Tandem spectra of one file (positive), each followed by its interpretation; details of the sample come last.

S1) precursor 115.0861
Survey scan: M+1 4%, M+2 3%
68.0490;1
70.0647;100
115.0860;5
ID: C5H11N2O+; most likely C5H10N2O as [M+H]+. No structure assigned. It comes off at 7.6 min. Collision energy 35.
Chance of each structure: 3-aminopiperidin-2-one, NC1CCCNC1=O as [M+H]+ 0.20; Ornithine, NCCCC(N)C(=O)O as [M+H-H2O]+ 0.18; prolinamide, NC(=O)C1CCCN1 as [M+H]+ 0.11; none of these 0.51

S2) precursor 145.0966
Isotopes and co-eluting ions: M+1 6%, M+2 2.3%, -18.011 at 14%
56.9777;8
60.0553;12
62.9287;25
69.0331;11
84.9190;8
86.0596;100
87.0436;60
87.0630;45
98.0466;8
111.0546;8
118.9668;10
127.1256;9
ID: C6H13N2O2+; most likely C6H12N2O2 as [M+H]+. No structure assigned. Class: Carboxylic acids and derivatives. It comes off at 7.6 min. Collision energy 35.
Chance of each structure for C6H12N2O2 [M+H]+: CC(N)=NCCCC(=O)O (in silico) 0.22; none of these 0.78

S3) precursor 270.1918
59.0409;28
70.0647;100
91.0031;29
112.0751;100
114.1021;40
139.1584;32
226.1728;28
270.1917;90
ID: Peaks explained: 114.1021 C5H12N3+, 112.0751 C6H10NO+, 70.0647 C4H8N+. C12H24N5O2+; most likely C12H23N5O2 as [M+H]+. No structure assigned. Class: Carboxylic acids and derivatives. It comes off at 7.7 min. Collision energy 35.
Chance of each structure for C12H23N5O2 [M+H]+: CC(=O)N1CCCC1C(=O)NCCCCNC(=N)N (in silico) 0.14; none of these 0.86

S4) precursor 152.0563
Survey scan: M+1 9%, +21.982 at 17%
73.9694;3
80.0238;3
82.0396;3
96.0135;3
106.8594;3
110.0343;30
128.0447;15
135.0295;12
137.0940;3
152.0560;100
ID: The ion is C5H6N5O+. Class: Imidazopyrimidines. It comes off at 7.6 min. Collision energy 35.

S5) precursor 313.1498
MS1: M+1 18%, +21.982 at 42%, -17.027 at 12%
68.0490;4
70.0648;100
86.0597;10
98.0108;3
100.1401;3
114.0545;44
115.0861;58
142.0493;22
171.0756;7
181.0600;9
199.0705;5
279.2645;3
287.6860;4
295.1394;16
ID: The ion is C13H21N4O5+. It comes off at 7.6 min. Collision energy 35.

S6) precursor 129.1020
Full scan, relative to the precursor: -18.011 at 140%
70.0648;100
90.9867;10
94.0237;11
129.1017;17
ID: The ion is C6H13N2O+. Possibly formed in the source. It comes off at 7.7 min. Collision energy 35.

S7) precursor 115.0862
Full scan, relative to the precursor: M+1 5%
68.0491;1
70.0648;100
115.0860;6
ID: C5H11N2O+; most likely C5H10N2O as [M+H]+. No structure assigned. It comes off at 7.7 min. Collision energy 35.
Chance of each structure: 3-aminopiperidin-2-one, NC1CCCNC1=O as [M+H]+ 0.20; Ornithine, NCCCC(N)C(=O)O as [M+H-H2O]+ 0.18; prolinamide, NC(=O)C1CCCN1 as [M+H]+ 0.11; none of these 0.51

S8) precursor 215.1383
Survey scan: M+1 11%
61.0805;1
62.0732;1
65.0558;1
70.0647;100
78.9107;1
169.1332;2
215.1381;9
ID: Ion formula probably C10H19N2O3+. It comes off at 7.6 min. Collision energy 35.

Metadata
Source: Homo sapiens
Acquired on: Obitrap ID-X Tribrid
Time: 790 days post-mortem
Material: tibial bone
Decomposition stage: Skeletonised
Method: HILIC, positive ESI, metabolomics
Clinical group: deceased body donor
Dataset: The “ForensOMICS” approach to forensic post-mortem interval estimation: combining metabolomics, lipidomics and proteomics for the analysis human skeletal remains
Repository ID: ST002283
